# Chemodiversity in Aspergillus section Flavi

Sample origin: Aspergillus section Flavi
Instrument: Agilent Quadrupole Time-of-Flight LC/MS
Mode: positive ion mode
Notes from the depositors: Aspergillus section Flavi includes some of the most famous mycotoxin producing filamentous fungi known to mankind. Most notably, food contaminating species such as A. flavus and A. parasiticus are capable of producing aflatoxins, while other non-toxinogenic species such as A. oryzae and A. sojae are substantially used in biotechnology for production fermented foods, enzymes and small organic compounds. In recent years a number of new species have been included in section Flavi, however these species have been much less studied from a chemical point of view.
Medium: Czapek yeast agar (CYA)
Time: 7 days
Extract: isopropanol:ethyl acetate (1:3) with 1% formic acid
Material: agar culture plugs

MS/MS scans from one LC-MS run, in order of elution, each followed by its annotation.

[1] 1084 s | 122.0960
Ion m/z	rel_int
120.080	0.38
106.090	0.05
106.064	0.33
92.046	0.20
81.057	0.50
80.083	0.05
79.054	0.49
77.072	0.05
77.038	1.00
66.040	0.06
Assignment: Ion C8H12N+, likely [M+H]+ of C8H11N; structure open. Likely class: Pyridines and derivatives. Confidence 0.95.
Chance of each structure for C8H11N [M+H]+: 2,4,6-Trimethylpyridine, Cc1cc(C)nc(C)c1 0.22; 2,3,6-trimethylpyridine, Cc1ccc(C)c(C)n1 0.06; 2,3,5-Trimethylpyridine, Cc1cnc(C)c(C)c1 0.05; 2,4,5-trimethylpyridine, Cc1cc(C)c(C)cn1 0.04; not listed 0.63
Annotated peaks: 77.038 C6H5+ (C2H7N lost); 79.054 C6H7+ (C2H5N lost); 106.064 C7H8N+ (CH4 lost)

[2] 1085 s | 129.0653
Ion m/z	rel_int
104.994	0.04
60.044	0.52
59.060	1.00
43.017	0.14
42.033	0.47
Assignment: The ion is C5H9N2O2+. Confidence 1.00.
Annotated peaks: 42.033 C2H4N+ (C3H5NO2 lost); 43.017 C2H3O+ (C3H6N2O lost); 59.060 C2H7N2+ (C3H2O2 lost); 60.044 C2H6NO+ (C3H3NO lost)

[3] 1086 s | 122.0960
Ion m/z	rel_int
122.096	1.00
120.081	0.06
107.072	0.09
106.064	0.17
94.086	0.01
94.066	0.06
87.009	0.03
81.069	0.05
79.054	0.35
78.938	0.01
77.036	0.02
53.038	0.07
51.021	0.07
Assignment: Ion C8H12N+, likely [M+H]+ of C8H11N; structure open. Likely class: Pyridines and derivatives. Confidence 0.96.
Chance of each structure for C8H11N [M+H]+: 2,4,6-Trimethylpyridine, Cc1cc(C)nc(C)c1 0.48; 2,3,6-trimethylpyridine, Cc1ccc(C)c(C)n1 0.06; not listed 0.46
Annotated peaks: 53.038 C4H5+ (C4H7N lost); 79.054 C6H7+ (C2H5N lost); 81.069 C6H9+ (C2H3N lost); 107.072 C7H9N+•; 122.096 precursor

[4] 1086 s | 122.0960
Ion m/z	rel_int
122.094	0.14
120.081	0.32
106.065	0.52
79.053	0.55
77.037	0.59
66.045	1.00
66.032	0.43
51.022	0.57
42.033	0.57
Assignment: Ion C8H12N+, likely [M+H]+ of C8H11N; structure open. Likely class: Pyridines and derivatives. Confidence 0.97.
Chance of each structure for C8H11N [M+H]+: 2,4,6-Trimethylpyridine, Cc1cc(C)nc(C)c1 0.23; 2,3,6-trimethylpyridine, Cc1ccc(C)c(C)n1 0.07; not listed 0.70
Annotated peaks: 42.033 C2H4N+ (C6H8 lost); 51.022 C4H3+ (C4H9N lost); 106.065 C7H8N+ (CH4 lost)

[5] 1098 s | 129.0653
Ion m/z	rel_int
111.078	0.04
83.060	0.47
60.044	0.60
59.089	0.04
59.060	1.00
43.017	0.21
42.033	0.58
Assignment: The ion is C5H9N2O2+. Confidence 1.00.
Annotated peaks: 42.033 C2H4N+ (C3H5NO2 lost); 43.017 C2H3O+ (C3H6N2O lost); 59.060 C2H7N2+ (C3H2O2 lost); 60.044 C2H6NO+ (C3H3NO lost); 83.060 C4H7N2+ (CH2O2 lost)

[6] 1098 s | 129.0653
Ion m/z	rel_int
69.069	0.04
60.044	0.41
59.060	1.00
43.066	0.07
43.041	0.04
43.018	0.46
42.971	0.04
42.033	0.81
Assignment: The ion is C5H9N2O2+. Confidence 1.00.
Annotated peaks: 42.033 C2H4N+ (C3H5NO2 lost); 43.018 C2H3O+ (C3H6N2O lost); 59.060 C2H7N2+ (C3H2O2 lost); 60.044 C2H6NO+ (C3H3NO lost)

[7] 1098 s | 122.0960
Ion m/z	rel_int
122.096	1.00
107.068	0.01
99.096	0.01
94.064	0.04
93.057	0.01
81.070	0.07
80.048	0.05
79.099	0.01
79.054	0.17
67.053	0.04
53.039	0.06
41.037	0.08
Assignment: The ion is C8H12N+. Likely class: Pyridines and derivatives. Confidence 1.00.
Annotated peaks: 53.039 C4H5+ (C4H7N lost); 67.053 C5H7+ (C3H5N lost); 79.054 C6H7+ (C2H5N lost); 81.070 C6H9+ (C2H3N lost); 94.064 C6H8N+ (C2H4 lost); 122.096 precursor

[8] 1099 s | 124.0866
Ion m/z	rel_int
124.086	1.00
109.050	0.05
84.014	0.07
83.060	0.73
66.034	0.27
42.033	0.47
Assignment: The ion is C6H10N3+. Confidence 0.98.
Annotated peaks: 42.033 C2H4N+ (C4H6N2 lost); 66.034 C4H4N+ (C2H6N2 lost); 83.060 C4H7N2+ (C2H3N lost); 124.086 precursor

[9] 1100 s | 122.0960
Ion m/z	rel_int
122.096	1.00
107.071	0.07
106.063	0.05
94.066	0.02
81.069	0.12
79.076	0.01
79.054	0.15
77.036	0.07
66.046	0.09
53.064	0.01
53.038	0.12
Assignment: The ion is C8H12N+. Likely class: Pyridines and derivatives. Confidence 1.00.
Annotated peaks: 53.038 C4H5+ (C4H7N lost); 79.054 C6H7+ (C2H5N lost); 81.069 C6H9+ (C2H3N lost); 122.096 precursor

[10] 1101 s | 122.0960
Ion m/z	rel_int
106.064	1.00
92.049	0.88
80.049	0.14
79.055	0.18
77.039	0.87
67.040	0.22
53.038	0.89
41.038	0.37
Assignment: The ion is C8H12N+. Confidence 1.00.
Annotated peaks: 41.038 C3H5+ (C5H7N lost); 53.038 C4H5+ (C4H7N lost); 77.039 C6H5+ (C2H7N lost); 79.055 C6H7+ (C2H5N lost); 80.049 C5H6N+ (C3H6 lost); 92.049 C6H6N+ (C2H6 lost); 106.064 C7H8N+ (CH4 lost)

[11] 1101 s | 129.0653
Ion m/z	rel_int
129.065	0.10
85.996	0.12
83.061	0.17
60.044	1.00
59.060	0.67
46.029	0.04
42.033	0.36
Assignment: The ion is C5H9N2O2+. Confidence 1.00.
Annotated peaks: 42.033 C2H4N+ (C3H5NO2 lost); 59.060 C2H7N2+ (C3H2O2 lost); 60.044 C2H6NO+ (C3H3NO lost); 83.061 C4H7N2+ (CH2O2 lost); 129.065 precursor

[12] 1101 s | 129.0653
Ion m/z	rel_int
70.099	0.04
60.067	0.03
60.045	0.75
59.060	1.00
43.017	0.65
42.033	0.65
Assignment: The ion is C5H9N2O2+. Confidence 1.00.
Annotated peaks: 42.033 C2H4N+ (C3H5NO2 lost); 43.017 C2H3O+ (C3H6N2O lost); 59.060 C2H7N2+ (C3H2O2 lost); 60.045 C2H6NO+ (C3H3NO lost)

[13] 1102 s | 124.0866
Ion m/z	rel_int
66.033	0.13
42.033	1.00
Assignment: Ion C6H10N3+, likely [M+H]+ of C6H9N3; structure open. Confidence 0.91.
Chance of each structure for C6H9N3 [M+H]+: 2-amino-4,6-dimethylpyrimidine, Cc1cc(C)nc(N)n1 0.34; 2,5-dimethylpyrimidin-4-amine, Cc1ncc(C)c(N)n1 0.10; not listed 0.56
Annotated peaks: 42.033 C2H4N+ (C4H6N2 lost); 66.033 C4H4N+ (C2H6N2 lost)

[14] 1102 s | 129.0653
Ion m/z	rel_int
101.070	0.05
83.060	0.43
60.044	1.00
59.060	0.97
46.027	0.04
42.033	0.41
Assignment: The ion is C5H9N2O2+. Confidence 1.00.
Annotated peaks: 42.033 C2H4N+ (C3H5NO2 lost); 59.060 C2H7N2+ (C3H2O2 lost); 60.044 C2H6NO+ (C3H3NO lost); 83.060 C4H7N2+ (CH2O2 lost); 101.070 C4H9N2O+ (CO lost)

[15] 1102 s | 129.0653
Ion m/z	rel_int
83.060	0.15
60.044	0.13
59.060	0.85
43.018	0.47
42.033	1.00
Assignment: The ion is C5H9N2O2+. Confidence 1.00.
Annotated peaks: 42.033 C2H4N+ (C3H5NO2 lost); 43.018 C2H3O+ (C3H6N2O lost); 59.060 C2H7N2+ (C3H2O2 lost); 60.044 C2H6NO+ (C3H3NO lost); 83.060 C4H7N2+ (CH2O2 lost)

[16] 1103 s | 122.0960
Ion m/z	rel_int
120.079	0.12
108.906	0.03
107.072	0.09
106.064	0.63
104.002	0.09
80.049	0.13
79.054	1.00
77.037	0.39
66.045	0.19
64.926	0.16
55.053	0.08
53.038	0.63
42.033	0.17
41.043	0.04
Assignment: The ion is C8H12N+. Likely class: Pyridines and derivatives. Confidence 1.00.
Annotated peaks: 42.033 C2H4N+ (C6H8 lost); 53.038 C4H5+ (C4H7N lost); 55.053 C4H7+ (C4H5N lost); 77.037 C6H5+ (C2H7N lost); 79.054 C6H7+ (C2H5N lost); 80.049 C5H6N+ (C3H6 lost); 106.064 C7H8N+ (CH4 lost)

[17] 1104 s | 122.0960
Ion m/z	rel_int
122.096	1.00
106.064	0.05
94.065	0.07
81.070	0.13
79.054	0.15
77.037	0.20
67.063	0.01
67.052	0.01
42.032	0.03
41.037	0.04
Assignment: The ion is C8H12N+. Likely class: Pyridines and derivatives. Confidence 1.00.
Annotated peaks: 77.037 C6H5+ (C2H7N lost); 79.054 C6H7+ (C2H5N lost); 81.070 C6H9+ (C2H3N lost); 94.065 C6H8N+ (C2H4 lost); 122.096 precursor

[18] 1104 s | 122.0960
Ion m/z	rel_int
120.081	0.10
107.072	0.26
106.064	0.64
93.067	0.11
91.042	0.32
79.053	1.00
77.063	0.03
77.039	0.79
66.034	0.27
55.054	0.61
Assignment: Ion C8H12N+, likely [M+H]+ of C8H11N; structure open. Confidence 0.95.
Chance of each structure for C8H11N [M+H]+: 2,4,6-Trimethylpyridine, Cc1cc(C)nc(C)c1 0.09; 2,3,5-Trimethylpyridine, Cc1cnc(C)c(C)c1 0.07; 2,4,5-trimethylpyridine, Cc1cc(C)c(C)cn1 0.06; 2,3,6-trimethylpyridine, Cc1ccc(C)c(C)n1 0.05; not listed 0.73
Annotated peaks: 55.054 C4H7+ (C4H5N lost); 66.034 C4H4N+ (C4H8 lost); 77.039 C6H5+ (C2H7N lost); 79.053 C6H7+ (C2H5N lost); 106.064 C7H8N+ (CH4 lost); 107.072 C7H9N+•

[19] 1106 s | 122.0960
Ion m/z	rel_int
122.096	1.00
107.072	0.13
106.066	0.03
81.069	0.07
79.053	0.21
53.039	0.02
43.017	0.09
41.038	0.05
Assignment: The ion is C8H12N+. Confidence 1.00.
Annotated peaks: 41.038 C3H5+ (C5H7N lost); 53.039 C4H5+ (C4H7N lost); 79.053 C6H7+ (C2H5N lost); 81.069 C6H9+ (C2H3N lost); 106.066 C7H8N+ (CH4 lost); 107.072 C7H9N+•; 122.096 precursor

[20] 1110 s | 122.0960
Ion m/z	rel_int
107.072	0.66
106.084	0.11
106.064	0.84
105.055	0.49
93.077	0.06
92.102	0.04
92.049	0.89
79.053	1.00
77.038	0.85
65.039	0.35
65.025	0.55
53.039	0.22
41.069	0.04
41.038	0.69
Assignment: Ion C8H12N+, likely [M+H]+ of C8H11N; structure open. Confidence 0.94.
Chance of each structure for C8H11N [M+H]+: 2,4,6-Trimethylpyridine, Cc1cc(C)nc(C)c1 0.28; 2,3,6-trimethylpyridine, Cc1ccc(C)c(C)n1 0.06; 2,3,5-Trimethylpyridine, Cc1cnc(C)c(C)c1 0.04; not listed 0.62
Annotated peaks: 41.038 C3H5+ (C5H7N lost); 53.039 C4H5+ (C4H7N lost); 65.025 C4H3N+•; 65.039 C5H5+ (C3H7N lost); 77.038 C6H5+ (C2H7N lost); 79.053 C6H7+ (C2H5N lost); 92.049 C6H6N+ (C2H6 lost); 106.064 C7H8N+ (CH4 lost); 107.072 C7H9N+•

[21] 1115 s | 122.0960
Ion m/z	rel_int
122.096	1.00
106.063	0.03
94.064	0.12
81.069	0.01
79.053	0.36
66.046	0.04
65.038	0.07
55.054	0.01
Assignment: Ion C8H12N+, likely [M+H]+ of C8H11N; structure open. Confidence 0.97.
Annotated peaks: 65.038 C5H5+ (C3H7N lost); 79.053 C6H7+ (C2H5N lost); 94.064 C6H8N+ (C2H4 lost); 122.096 precursor

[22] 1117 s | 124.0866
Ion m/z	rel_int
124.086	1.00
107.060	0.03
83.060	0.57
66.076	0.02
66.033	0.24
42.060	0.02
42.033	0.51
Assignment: The ion is C6H10N3+. Confidence 1.00.
Annotated peaks: 42.033 C2H4N+ (C4H6N2 lost); 66.033 C4H4N+ (C2H6N2 lost); 83.060 C4H7N2+ (C2H3N lost); 107.060 C6H7N2+ (NH3 lost); 124.086 precursor

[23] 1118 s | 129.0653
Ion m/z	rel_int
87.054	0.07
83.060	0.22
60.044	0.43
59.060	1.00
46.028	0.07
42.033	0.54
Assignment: The ion is C5H9N2O2+. Confidence 1.00.
Annotated peaks: 42.033 C2H4N+ (C3H5NO2 lost); 46.028 CH4NO+ (C4H5NO lost); 59.060 C2H7N2+ (C3H2O2 lost); 60.044 C2H6NO+ (C3H3NO lost); 83.060 C4H7N2+ (CH2O2 lost)

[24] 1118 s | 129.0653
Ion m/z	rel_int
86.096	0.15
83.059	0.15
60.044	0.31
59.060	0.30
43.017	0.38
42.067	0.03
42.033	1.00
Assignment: The ion is C5H9N2O2+. Confidence 1.00.
Annotated peaks: 42.033 C2H4N+ (C3H5NO2 lost); 43.017 C2H3O+ (C3H6N2O lost); 59.060 C2H7N2+ (C3H2O2 lost); 60.044 C2H6NO+ (C3H3NO lost); 83.059 C4H7N2+ (CH2O2 lost)

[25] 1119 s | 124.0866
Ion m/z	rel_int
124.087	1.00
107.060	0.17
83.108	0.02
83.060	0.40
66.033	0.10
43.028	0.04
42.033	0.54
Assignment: The ion is C6H10N3+. Confidence 1.00.
Annotated peaks: 42.033 C2H4N+ (C4H6N2 lost); 66.033 C4H4N+ (C2H6N2 lost); 83.060 C4H7N2+ (C2H3N lost); 107.060 C6H7N2+ (NH3 lost); 124.087 precursor

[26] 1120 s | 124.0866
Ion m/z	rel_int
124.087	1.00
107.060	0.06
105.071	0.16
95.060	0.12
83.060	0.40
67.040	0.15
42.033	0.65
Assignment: The ion is C6H10N3+. Confidence 1.00.
Annotated peaks: 42.033 C2H4N+ (C4H6N2 lost); 83.060 C4H7N2+ (C2H3N lost); 95.060 C5H7N2+ (CH3N lost); 107.060 C6H7N2+ (NH3 lost); 124.087 precursor

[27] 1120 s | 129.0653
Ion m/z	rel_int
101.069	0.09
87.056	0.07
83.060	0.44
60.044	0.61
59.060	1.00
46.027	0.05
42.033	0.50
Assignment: The ion is C5H9N2O2+. Confidence 1.00.
Annotated peaks: 42.033 C2H4N+ (C3H5NO2 lost); 59.060 C2H7N2+ (C3H2O2 lost); 60.044 C2H6NO+ (C3H3NO lost); 83.060 C4H7N2+ (CH2O2 lost); 87.056 C3H7N2O+ (C2H2O lost)

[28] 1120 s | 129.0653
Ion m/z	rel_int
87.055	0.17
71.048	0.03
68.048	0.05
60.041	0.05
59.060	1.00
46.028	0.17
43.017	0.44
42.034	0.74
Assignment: The ion is C5H9N2O2+. Confidence 1.00.
Annotated peaks: 42.034 C2H4N+ (C3H5NO2 lost); 43.017 C2H3O+ (C3H6N2O lost); 46.028 CH4NO+ (C4H5NO lost); 59.060 C2H7N2+ (C3H2O2 lost); 68.048 C4H6N+ (CH3NO2 lost); 87.055 C3H7N2O+ (C2H2O lost)

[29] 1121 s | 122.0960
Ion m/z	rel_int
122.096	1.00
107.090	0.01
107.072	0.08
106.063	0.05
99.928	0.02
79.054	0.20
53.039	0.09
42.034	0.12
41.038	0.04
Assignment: Ion C8H12N+, likely [M+H]+ of C8H11N; structure open. Confidence 0.94.
Chance of each structure for C8H11N [M+H]+: 2,4,6-Trimethylpyridine, Cc1cc(C)nc(C)c1 0.48; 2,3,6-trimethylpyridine, Cc1ccc(C)c(C)n1 0.06; not listed 0.46
Annotated peaks: 41.038 C3H5+ (C5H7N lost); 42.034 C2H4N+ (C6H8 lost); 53.039 C4H5+ (C4H7N lost); 79.054 C6H7+ (C2H5N lost); 107.072 C7H9N+•; 122.096 precursor

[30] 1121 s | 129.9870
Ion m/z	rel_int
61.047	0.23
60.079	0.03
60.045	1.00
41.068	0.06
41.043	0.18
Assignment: Unknown.

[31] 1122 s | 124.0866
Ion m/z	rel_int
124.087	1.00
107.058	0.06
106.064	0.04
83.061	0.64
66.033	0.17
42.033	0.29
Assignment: The ion is C6H10N3+. Confidence 1.00.
Annotated peaks: 42.033 C2H4N+ (C4H6N2 lost); 66.033 C4H4N+ (C2H6N2 lost); 83.061 C4H7N2+ (C2H3N lost); 124.087 precursor

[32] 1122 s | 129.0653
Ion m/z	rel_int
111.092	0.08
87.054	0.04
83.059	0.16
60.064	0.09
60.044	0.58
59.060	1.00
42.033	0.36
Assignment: The ion is C5H9N2O2+. Confidence 1.00.
Annotated peaks: 42.033 C2H4N+ (C3H5NO2 lost); 59.060 C2H7N2+ (C3H2O2 lost); 60.044 C2H6NO+ (C3H3NO lost); 83.059 C4H7N2+ (CH2O2 lost)

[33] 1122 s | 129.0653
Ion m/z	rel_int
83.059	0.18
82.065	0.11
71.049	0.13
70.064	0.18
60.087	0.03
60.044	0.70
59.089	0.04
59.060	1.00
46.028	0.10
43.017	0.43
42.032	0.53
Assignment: The ion is C5H9N2O2+. Confidence 1.00.
Annotated peaks: 43.017 C2H3O+ (C3H6N2O lost); 46.028 CH4NO+ (C4H5NO lost); 59.060 C2H7N2+ (C3H2O2 lost); 60.044 C2H6NO+ (C3H3NO lost); 70.064 C4H8N+ (CHNO2 lost); 71.049 C4H7O+ (CH2N2O lost)
